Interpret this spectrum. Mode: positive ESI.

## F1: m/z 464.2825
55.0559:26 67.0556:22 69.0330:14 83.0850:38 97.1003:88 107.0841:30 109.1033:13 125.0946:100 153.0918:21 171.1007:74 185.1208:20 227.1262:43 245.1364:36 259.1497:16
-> Likely formula C22H38O9 ([M+NH4]+, ion C22H42NO9+). It comes off at 22.3 min.
Peaks:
  69.0330 C4H5O+
  83.0850 C6H11+
  97.1003 C7H13+
  107.0841 C8H11+
  125.0946 C8H13O+
  171.1007 C9H15O3+
  227.1262 C12H19O4+
  245.1364 C12H21O5+

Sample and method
Sample origin: Sarcandra hainanensis
Mass spectrometer: 6520B Q-TOF LC/MS
Run details: material: plant extract
Data set: UPLC-MS/MS data of Sarcandra hainanensis extract
Repository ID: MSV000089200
